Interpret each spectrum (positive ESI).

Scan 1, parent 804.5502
over 60% at m/z 184.0741.
25 to 60% at m/z 146.9824 [C2H5NaO4P+], 621.4846.
5 to 25% at m/z 599.5024, 622.4886, 623.5010, 745.4764 [C41H71NaO8P+ loss of C3H9N], 746.4792, 747.4872, 804.5486 [precursor].
up to 5% at m/z 86.0964, 164.9926 [C2H7NaO5P+], 185.0762, 313.2717, 489.2368, 600.5034, 601.5173, 624.5018, 748.4921.
What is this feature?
Ion formula C44H80NNaO8P+; adduct and structure open. Class: Glycerophospholipids. Estimated probability 0.98. RT 6.1 min.

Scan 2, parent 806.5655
over 60% at m/z 184.0736 [C5H15NO4P+].
5 to 25% at m/z 146.9821, 185.0776, 621.4822 [C34H70O7P+], 622.4854, 623.4960, 745.4781, 804.5513, 806.5604 [precursor].
up to 5% at m/z 86.0972, 125.0001, 164.9912, 313.2727, 489.2369, 599.5011, 601.5153, 624.5076, 625.5087, 746.4745, 747.4915 [C43H72O8P+ loss of C3H9N], 748.4958.
Identity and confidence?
Likely formula C46H80NO8P ([M+H]+, ion C46H81NO8P+). Class: Glycerophospholipids. Estimated probability 0.94. RT 6.1 min.

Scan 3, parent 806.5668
over 60% at m/z 184.0742 [C5H15NO4P+].
25 to 60% at m/z 146.9823.
5 to 25% at m/z 185.0776, 599.5004 [C39H67O4+], 621.4831 [C34H70O7P+], 622.4873, 623.4988, 745.4753, 746.4815, 747.4891, 804.5478, 806.5689 [precursor].
up to 5% at m/z 86.0968, 164.9921, 313.2722 [C19H37O3+], 489.2414, 600.5044, 601.5203, 624.4988, 625.5106, 749.5069.
Best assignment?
Likely formula C46H80NO8P ([M+H]+, ion C46H81NO8P+). Class: Glycerophospholipids. Estimated probability 0.93. RT 6.1 min.

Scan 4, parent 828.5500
over 60% at m/z 146.9829 [C2H5NaO4P+], 645.4854.
25 to 60% at m/z 184.0733, 646.4875, 769.4749 [C43H71NaO8P+ loss of C3H9N], 828.5513 [precursor].
5 to 25% at m/z 86.0966 [C5H12N+], 131.0888, 164.9913 [C2H7NaO5P+], 264.2741, 305.9798, 623.5005, 624.5062, 625.5150, 627.5332, 645.3845 [C35H59NaO7P+], 647.4944, 648.5004, 649.5140, 769.3495, 770.4783 [C42H70NNaO8P+ loss of C4H10], 771.4892 [C43H73NaO8P+ loss of C3H7N].
What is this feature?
Ion formula C46H80NNaO8P+; adduct and structure open. Class: Glycerophospholipids. Estimated probability 0.98. RT 6.2 min.

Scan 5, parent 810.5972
over 60% at m/z 184.0738 [C5H15NO4P+].
25 to 60% at m/z 146.9819.
5 to 25% at m/z 185.0763, 623.4991 [C34H72O7P+], 624.5023, 625.5123 [C34H74O7P+], 627.5312, 749.5065, 751.5240 [C43H76O8P+ loss of C3H9N], 807.5645, 808.5791, 810.5942 [precursor].
up to 5% at m/z 95.0847, 164.9931, 186.0794, 603.5323 [C39H71O4+], 605.5510 [C39H73O4+], 626.5184, 628.5297, 748.4902, 752.5258, 806.5731.
What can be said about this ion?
Likely formula C46H84NO8P ([M+H]+, ion C46H85NO8P+). Class: Glycerophospholipids. Estimated probability 0.90. RT 6.2 min.

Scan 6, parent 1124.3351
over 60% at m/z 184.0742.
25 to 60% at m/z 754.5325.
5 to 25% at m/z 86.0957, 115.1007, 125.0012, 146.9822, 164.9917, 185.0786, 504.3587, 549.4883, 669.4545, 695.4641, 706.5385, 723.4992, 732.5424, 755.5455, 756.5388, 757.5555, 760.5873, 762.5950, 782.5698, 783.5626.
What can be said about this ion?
Not annotated. RT 6.5 min.

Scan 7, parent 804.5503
over 60% at m/z 184.0739, 621.4847.
25 to 60% at m/z 146.9819 [C2H5NaO4P+], 622.4872, 745.4760 [C41H71NaO8P+ loss of C3H9N], 804.5469 [precursor].
5 to 25% at m/z 164.9939, 185.0785, 313.2748 [C19H37O3+], 441.2385, 489.2382 [C25H39NaO6P+], 599.5032, 600.5022 [C38H66NO4+], 623.4964, 625.5108, 746.4824 [C41H72NaO8P+•], 747.4978 [C41H73NaO8P+ loss of C3H7N].
up to 5% at m/z 86.0934, 203.1838, 314.2776, 490.2429, 601.5150.
Annotation?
Ion formula C44H80NNaO8P+; adduct and structure open. Class: Glycerophospholipids. Estimated probability 0.98. RT 6.6 min.

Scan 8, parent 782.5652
over 60% at m/z 184.0745.
25 to 60% at m/z 146.9820 [C2H5NaO4P+].
5 to 25% at m/z 185.0773, 575.5013, 577.5166, 578.5187, 597.4838, 599.5005, 600.5065 [C33H72NNaO4P+], 723.4943 [C39H73NaO8P+ loss of C3H9N], 724.4979, 780.5476, 782.5650 [precursor].
up to 5% at m/z 86.0959, 95.0847, 109.0996, 125.0010, 164.9915, 467.2560, 598.4865, 721.4791, 722.4833.
What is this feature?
Ion formula C42H82NNaO8P+; adduct and structure open. Class: Glycerophospholipids. Estimated probability 0.97. RT 7.1 min.

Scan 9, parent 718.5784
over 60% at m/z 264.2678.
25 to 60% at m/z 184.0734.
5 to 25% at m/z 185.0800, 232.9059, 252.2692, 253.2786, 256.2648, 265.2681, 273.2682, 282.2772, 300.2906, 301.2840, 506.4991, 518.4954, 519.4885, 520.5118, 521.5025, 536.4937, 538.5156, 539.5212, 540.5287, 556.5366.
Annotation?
Unassigned. RT 7.3 min.

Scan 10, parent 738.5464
over 60% at m/z 738.5497 [precursor].
25 to 60% at m/z 184.0754 [C12H10NO+].
5 to 25% at m/z 125.0049, 134.1058, 185.0784, 186.0791, 229.1586 [C16H21O+], 233.1734 [C12H25O4+], 296.3005, 300.2812, 301.2989, 344.2422, 484.3291, 504.2463, 555.5152 [C38H67O2+], 556.5096 [C37H66NO2+], 603.3302, 715.3061, 735.3783, 735.5682, 736.3577.
up to 5% at m/z 736.5679.
Identity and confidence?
Lipid: PC O-34:5 (C42H76NO7P, [M+H]+). RT 7.3 min.

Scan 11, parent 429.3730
over 60% at m/z 165.0918 [C10H13O2+].
25 to 60% at m/z 177.0912 [C11H13O2+], 191.1074 [C12H15O2+], 205.1225 [C13H17O2+].
5 to 25% at m/z 109.1023 [C8H13+], 135.0824, 137.0953 [C9H13O+], 149.0962 [C10H13O+], 163.1134, 166.0952, 173.1339 [C13H17+], 175.1120 [C12H15O+], 187.1127 [C13H15O+], 201.1263 [C14H17O+], 219.1398 [C14H19O2+], 233.1524 [C15H21O2+], 429.3707 [precursor].
up to 5% at m/z 176.0835, 187.1486 [C14H19+], 191.1404, 247.1663, 303.2334 [C20H31O2+].
What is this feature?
Ion formula C29H49O2+; adduct and structure open. Class: Prenol lipids. Estimated probability 0.99. RT 7.6 min.
Candidates, with the chance of each: 0.12 Cc1c(C)c2c(c(C)c1O)C=CC(C)(CCCC(C)CCCC(C)CCCC(C)C)O2 as [M+H]+; 0.09 Tocopherylquinone, CC1=C(C)C(=O)C(CCC(C)(O)CCCC(C)CCCC(C)CCCC(C)C)=C(C)C1=O as [M+H-H2O]+; 0.04 Cc1c(C)c2c(c(C)c1O)CCC(C)(CCCC(C)CCCC(C)CCCC(C)(C)O)O2 as [M+H-H2O]+; 0.03 13-hydroxy-alpha-tocopherol, Cc1c(C)c2c(c(C)c1O)CCC(C)(CCCC(C)CCCC(C)CCCC(C)CO)O2 as [M+H-H2O]+; 0.72 none of these

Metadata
Sample origin: Mus musculus
Instrument: impact
Material: feces
Genotype: ApoE knockout
Dataset: ApoE-Knockout Mice Hypoxia Antibiotics
MassIVE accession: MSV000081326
